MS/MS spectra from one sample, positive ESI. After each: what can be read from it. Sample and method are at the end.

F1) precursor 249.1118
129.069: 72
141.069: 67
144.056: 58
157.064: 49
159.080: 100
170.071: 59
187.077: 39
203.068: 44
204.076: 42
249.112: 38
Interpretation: Main product ions: 159.080 C11H11O+, 129.069 C10H9+. Ion formula C14H17O4+; adduct and structure open. RT = 218 s

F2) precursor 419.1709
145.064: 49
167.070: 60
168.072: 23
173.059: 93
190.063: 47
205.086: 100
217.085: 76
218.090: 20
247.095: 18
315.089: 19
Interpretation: Main product ions: 217.085 C13H13O3+, 205.086 C12H13O3+, 173.059 C11H9O2+, 167.070 C9H11O3+, 145.064 C10H9O+. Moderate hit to syringaresinol, COc1cc(C2OCC3C(c4cc(OC)c(O)c(OC)c4)OCC23)cc(OC)c1O; C22H26O8 as [M+H]+. The formula is firmer than the structure. (Furanoid lignans). RT = 278 s

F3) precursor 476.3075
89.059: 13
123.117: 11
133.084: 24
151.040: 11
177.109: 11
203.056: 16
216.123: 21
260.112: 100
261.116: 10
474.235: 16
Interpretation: Fragments: 260.112 C11H18NO6+, 216.123 C10H18NO4+, 133.084 C6H13O3+, 123.117 C9H15+, 89.059 C4H9O2+. Ion formula C20H46NO11+; adduct and structure open. RT = 217 s

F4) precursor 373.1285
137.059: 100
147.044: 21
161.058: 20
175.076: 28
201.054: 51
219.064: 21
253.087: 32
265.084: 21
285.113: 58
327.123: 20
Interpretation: Assigned ions: 201.054 C12H9O3+, 137.059 C8H9O2+. Ion formula C20H21O7+; adduct and structure open. RT = 228 s.
Possible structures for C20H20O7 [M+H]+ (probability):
  COc1cc(C2OC(=O)C3C(c4ccc(O)c(OC)c4)OCC23)ccc1O (0.06)
  COc1cc(O)cc(C2OC(=O)C3C(c4cc(O)cc(OC)c4)OCC23)c1 (0.04)
  not listed (0.90)

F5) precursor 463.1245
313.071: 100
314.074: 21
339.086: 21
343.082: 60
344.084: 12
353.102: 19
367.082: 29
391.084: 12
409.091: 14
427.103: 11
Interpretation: Main product ions: 409.091 C22H17O8+, 367.082 C20H15O7+, 353.102 C20H17O6+, 343.082 C18H15O7+, 339.086 C19H15O6+, 313.071 C17H13O6+. Ion formula C22H23O11+; adduct and structure open. Class: Flavonoids. RT = 217 s

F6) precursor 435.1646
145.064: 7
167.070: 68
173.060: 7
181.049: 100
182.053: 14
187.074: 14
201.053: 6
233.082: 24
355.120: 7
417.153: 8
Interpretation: Fragment formulas: 417.153 C22H25O8+, 187.074 C12H11O2+, 181.049 C9H9O4+, 167.070 C9H11O3+. Likely formula C22H26O9 ([M+H]+, ion C22H27O9+). Class: Furanoid lignans. RT = 252 s.
Possible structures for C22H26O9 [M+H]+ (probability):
  Ciwujiatone, COc1cc(C(=O)C2COC(c3cc(OC)c(O)c(OC)c3)C2CO)cc(OC)c1O (0.45)
  COc1cc(C2OCC3C2COC3(O)c2cc(OC)c(O)c(OC)c2)cc(OC)c1O (in silico) (0.03)
  not listed (0.52)

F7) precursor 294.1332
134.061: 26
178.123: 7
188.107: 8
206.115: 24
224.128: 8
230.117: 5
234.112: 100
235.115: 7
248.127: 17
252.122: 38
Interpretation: Assigned ions: 252.122 C13H18NO4+, 234.112 C13H16NO3+, 206.115 C12H16NO2+. Likely formula C15H19NO5 ([M+H]+, ion C15H20NO5+). RT = 266 s

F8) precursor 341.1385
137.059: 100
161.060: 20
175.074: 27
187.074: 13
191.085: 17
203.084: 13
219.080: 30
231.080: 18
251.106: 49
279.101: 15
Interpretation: Fragment formulas: 251.106 C17H15O2+, 219.080 C16H11O+, 175.074 C11H11O2+, 137.059 C8H9O2+. Ion formula C20H21O5+; adduct and structure open. RT = 238 s

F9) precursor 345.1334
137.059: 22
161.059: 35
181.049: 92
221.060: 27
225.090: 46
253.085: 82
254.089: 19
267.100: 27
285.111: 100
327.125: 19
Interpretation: Ion formula C19H21O6+; adduct and structure open. RT = 228 s

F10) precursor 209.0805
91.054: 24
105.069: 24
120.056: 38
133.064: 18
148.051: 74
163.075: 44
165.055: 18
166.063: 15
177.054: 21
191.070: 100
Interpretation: Fragments: 191.070 C11H11O3+, 163.075 C10H11O2+, 91.054 C7H7+. Likely formula C11H12O4 ([M+H]+, ion C11H13O4+). RT = 221 s.
Possible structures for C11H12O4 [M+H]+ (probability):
  COc1c(C)cc(C)c2c1C(=O)OC2O (in silico) (0.08)
  7-hydroxy-5-methoxy-4,6-dimethylphthalide, COc1c(C)c(O)c2c(c1C)COC2=O (0.06)
  8-hydroxy-6-methoxy-7-methyl-3,4-dihydroisochromen-1-one, COc1cc2c(c(O)c1C)C(=O)OCC2 (0.05)
  not listed (0.81)

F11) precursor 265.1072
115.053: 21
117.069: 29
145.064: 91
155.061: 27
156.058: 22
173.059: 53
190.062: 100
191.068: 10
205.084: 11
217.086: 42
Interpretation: Assigned ions: 217.086 C13H13O3+, 205.084 C12H13O3+, 173.059 C11H9O2+, 145.064 C10H9O+, 117.069 C9H9+, 115.053 C9H7+. Ion formula C14H17O5+; adduct and structure open. RT = 277 s.
Possible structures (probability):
  COC(=O)C=CC=Cc1cc(OC)c(O)c(OC)c1 as [M+H]+ (0.06)
  COc1cc(C2OCC3C(O)OCC23)cc(OC)c1O as [M+H-H2O]+ (0.05)
  not listed (0.89)

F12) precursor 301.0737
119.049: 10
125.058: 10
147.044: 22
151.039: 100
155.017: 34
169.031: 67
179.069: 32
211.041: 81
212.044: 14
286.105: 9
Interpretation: Peaks explained: 211.041 C10H11O3S+, 151.039 C8H7O3+. Ion formula C13H17O6S+; adduct and structure open. RT = 205 s

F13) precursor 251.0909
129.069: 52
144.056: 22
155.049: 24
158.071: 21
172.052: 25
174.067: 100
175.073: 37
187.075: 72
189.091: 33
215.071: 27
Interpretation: Fragments: 187.075 C12H11O2+, 175.073 C11H11O2+, 129.069 C10H9+. Likely formula C13H14O5 ([M+H]+, ion C13H15O5+). RT = 230 s

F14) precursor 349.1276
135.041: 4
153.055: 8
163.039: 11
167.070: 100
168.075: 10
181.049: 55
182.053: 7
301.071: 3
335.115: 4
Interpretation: Fragment formulas: 181.049 C9H9O4+, 167.070 C9H11O3+, 163.039 C9H7O3+, 153.055 C8H9O3+. Likely formula C18H20O7 ([M+H]+, ion C18H21O7+). RT = 234 s.
Possible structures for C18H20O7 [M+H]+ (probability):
  1,2-bis(4-hydroxy-3,5-dimethoxyphenyl)ethanone, COc1cc(CC(=O)c2cc(OC)c(O)c(OC)c2)cc(OC)c1O (0.18)
  COc1cc(OC)c2c(c1)OC(c1cc(O)c(O)c(OC)c1)C(O)C2 (0.06)
  Machaerol C, COc1ccc(C2COc3c(cc(O)c(OC)c3O)C2)c(O)c1OC (0.04)
  not listed (0.72)

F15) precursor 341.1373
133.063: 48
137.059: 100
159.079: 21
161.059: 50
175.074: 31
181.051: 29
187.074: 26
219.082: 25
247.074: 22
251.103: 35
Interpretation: Fragments: 161.059 C10H9O2+, 137.059 C8H9O2+. Ion formula C20H21O5+; adduct and structure open. RT = 213 s

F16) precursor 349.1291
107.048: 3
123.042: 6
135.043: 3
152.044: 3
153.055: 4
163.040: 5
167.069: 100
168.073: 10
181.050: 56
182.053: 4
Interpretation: Peaks explained: 181.050 C9H9O4+, 167.069 C9H11O3+. Likely formula C18H20O7 ([M+H]+, ion C18H21O7+). RT = 269 s.
Possible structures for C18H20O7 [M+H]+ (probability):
  1,2-bis(4-hydroxy-3,5-dimethoxyphenyl)ethanone, COc1cc(CC(=O)c2cc(OC)c(O)c(OC)c2)cc(OC)c1O (0.18)
  COc1cc(OC)c2c(c1)OC(c1cc(O)c(O)c(OC)c1)C(O)C2 (0.06)
  Machaerol C, COc1ccc(C2COc3c(cc(O)c(OC)c3O)C2)c(O)c1OC (0.04)
  not listed (0.72)

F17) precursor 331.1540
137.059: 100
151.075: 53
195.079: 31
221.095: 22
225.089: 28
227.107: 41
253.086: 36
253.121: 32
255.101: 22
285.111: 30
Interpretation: Peaks explained: 151.075 C9H11O2+, 137.059 C8H9O2+. Ion formula C19H23O5+; adduct and structure open. RT = 226 s

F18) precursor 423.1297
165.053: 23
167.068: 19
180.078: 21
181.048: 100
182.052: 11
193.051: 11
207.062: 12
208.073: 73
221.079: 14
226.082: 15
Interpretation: Likely formula C20H22O10 ([M+H]+, ion C20H23O10+). RT = 248 s.
Possible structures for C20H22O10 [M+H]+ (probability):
  COc1cc(C(=O)C(CO)Oc2c(OC)cc(C(=O)O)cc2OC)cc(OC)c1O (0.47)
  not listed (0.53)

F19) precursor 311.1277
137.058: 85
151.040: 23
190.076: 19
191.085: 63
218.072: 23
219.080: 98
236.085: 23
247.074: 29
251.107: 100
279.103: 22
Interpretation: Fragments: 251.107 C17H15O2+, 219.080 C16H11O+. Ion formula C19H19O4+; adduct and structure open. RT = 238 s

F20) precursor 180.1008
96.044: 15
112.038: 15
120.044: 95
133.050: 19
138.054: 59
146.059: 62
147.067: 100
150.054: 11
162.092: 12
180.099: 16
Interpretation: Assigned ions: 146.059 C9H8NO+, 138.054 C7H8NO2+, 120.044 C7H6NO+, 96.044 C5H6NO+. Likely formula C10H13NO2 ([M+H]+, ion C10H14NO2+). RT = 282 s

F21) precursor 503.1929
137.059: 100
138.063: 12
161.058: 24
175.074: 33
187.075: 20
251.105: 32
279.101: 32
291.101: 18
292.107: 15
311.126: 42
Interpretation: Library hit: Dehydrodiconiferyl alcohol 4-O-beta-D-glucopyranoside; C26H32O11; [M+H-H2O]+; COc1cc(C2Oc3c(OC)cc(C=CCO)cc3C2CO)ccc1OC1OC(CO)C(O)C(O)C1O. Regioisomers cannot be ruled out by MS2. RT = 226 s

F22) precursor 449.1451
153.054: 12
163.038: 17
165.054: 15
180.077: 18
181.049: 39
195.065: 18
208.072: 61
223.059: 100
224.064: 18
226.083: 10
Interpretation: Likely formula C22H24O10 ([M+H]+, ion C22H25O10+). Class: Organooxygen compounds. RT = 264 s.
Possible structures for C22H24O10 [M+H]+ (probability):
  COc1cc(C(=O)C(CO)Oc2c(OC)cc(C=CC(=O)O)cc2OC)cc(OC)c1O (in silico) (0.12)
  not listed (0.88)

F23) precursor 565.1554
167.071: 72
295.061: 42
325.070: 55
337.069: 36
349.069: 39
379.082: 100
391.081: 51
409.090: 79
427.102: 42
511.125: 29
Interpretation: Peaks explained: 427.102 C22H19O9+, 379.082 C14H19O12+, 337.069 C19H13O6+, 325.070 C18H13O6+. [M+H]+ of C26H28O14: Isoschaftoside, O=c1cc(-c2ccc(O)cc2)oc2c(C3OC(CO)C(O)C(O)C3O)c(O)c(C3OCC(O)C(O)C3O)c(O)c12, or an isomer much like it. Class: Flavonoids. RT = 204 s.
Possible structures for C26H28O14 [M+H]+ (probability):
  Schaftoside, O=c1cc(-c2ccc(O)cc2)oc2c(C3OCC(O)C(O)C3O)c(O)c(C3OC(CO)C(O)C(O)C3O)c(O)c12 (0.30)
  Isoschaftoside, O=c1cc(-c2ccc(O)cc2)oc2c(C3OC(CO)C(O)C(O)C3O)c(O)c(C3OCC(O)C(O)C3O)c(O)c12 (0.29)
  Apigenin 6-C-glucoside 8-C-arabinoside, O=c1cc(-c2ccc(O)cc2)oc2c(C3OC(CO)C(O)C3O)c(O)c(C3OC(CO)C(O)C(O)C3O)c(O)c12 (0.06)
  O=c1cc(-c2ccc(O)cc2)oc2c(C3OC(CO)C(O)C(O)C3O)c(O)c(C3OC(CO)C(O)C3O)c(O)c12 (0.04)
  not listed (0.31)

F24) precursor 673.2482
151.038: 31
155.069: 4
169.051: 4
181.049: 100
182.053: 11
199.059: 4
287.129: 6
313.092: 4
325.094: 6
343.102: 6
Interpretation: Assigned ions: 181.049 C9H9O4+, 151.038 C8H7O3+. Likely formula C34H40O14 ([M+H]+, ion C34H41O14+). RT = 266 s

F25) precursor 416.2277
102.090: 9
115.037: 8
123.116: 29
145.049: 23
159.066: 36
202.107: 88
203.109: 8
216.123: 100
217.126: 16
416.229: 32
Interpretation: Fragments: 216.123 C10H18NO4+, 202.107 C9H16NO4+, 123.116 C9H15+. Likely formula C20H33NO8 ([M+H]+, ion C20H34NO8+). RT = 206 s.
Possible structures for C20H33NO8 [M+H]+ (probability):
  COC(=O)CCC(=O)OCCN1C(C)(C)CC(OC(=O)CCC(=O)O)CC1(C)C (in silico) (0.17)
  not listed (0.83)

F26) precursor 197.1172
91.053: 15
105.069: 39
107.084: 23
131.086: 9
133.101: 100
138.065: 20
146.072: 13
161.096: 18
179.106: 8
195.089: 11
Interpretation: Peaks explained: 133.101 C10H13+, 107.084 C8H11+, 105.069 C8H9+. C11H16O3, [M+H]+: Loliolide or an isomer (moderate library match). CC1(C)CC(O)CC2(C)OC(=O)C=C12. Belongs to Organoheterocyclic compounds > Benzofurans. RT = 208 s

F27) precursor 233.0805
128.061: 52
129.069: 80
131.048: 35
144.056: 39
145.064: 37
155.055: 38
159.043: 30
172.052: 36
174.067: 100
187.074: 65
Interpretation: Fragment formulas: 187.074 C12H11O2+, 145.064 C10H9O+, 131.048 C9H7O+, 129.069 C10H9+. Likely formula C13H12O4 ([M+H]+, ion C13H13O4+). RT = 229 s

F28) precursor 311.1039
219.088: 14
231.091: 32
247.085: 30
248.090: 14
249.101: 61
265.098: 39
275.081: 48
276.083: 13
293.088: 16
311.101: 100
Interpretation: Likely formula C17H14N2O4 ([M+H]+, ion C17H15N2O4+). RT = 213 s

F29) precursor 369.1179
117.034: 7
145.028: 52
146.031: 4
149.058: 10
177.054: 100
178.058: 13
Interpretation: Characteristic ions: 177.054 feruloyl acylium. Putatively 4-Feruloylquinic acid (C17H20O9, [M+H]+): COc1cc(C=CC(=O)OC2C(O)CC(O)(C(=O)O)CC2O)ccc1O Alternative with the same formula: 3-O-Feruloylquinic acid (COc1cc(C=CC(=O)OC2CC(O)(C(=O)O)CC(O)C2O)ccc1O). Class: Organic oxygen compounds / Organooxygen compounds. RT = 205 s

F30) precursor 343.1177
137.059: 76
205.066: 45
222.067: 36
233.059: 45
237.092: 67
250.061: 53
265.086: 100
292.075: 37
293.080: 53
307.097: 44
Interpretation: Main product ions: 307.097 C19H15O4+, 293.080 C18H13O4+, 265.086 C17H13O3+, 233.059 C16H9O2+, 137.059 C8H9O2+. Likely formula C19H18O6 ([M+H]+, ion C19H19O6+). RT = 269 s.
Possible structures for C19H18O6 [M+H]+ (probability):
  Decarboxylated 8,5'-diferulic acid, COc1cc(C=Cc2cc(C=CC(=O)O)cc(OC)c2O)ccc1O (0.14)
  COc1cc(C=Cc2cc(O)c(OC)cc2C=CC(=O)O)ccc1O (0.08)
  not listed (0.78)

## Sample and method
Source given for the study: food metagenome
Mass spectrometer: maXis
Preparation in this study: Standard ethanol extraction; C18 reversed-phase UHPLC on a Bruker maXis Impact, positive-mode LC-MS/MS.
Sample: material: 19 Molasses; method: C18 RP-UHPLC, positive mode, maXis Impact; extract: ethanol
Title: GFOP - Food - Plate10 complex condiments
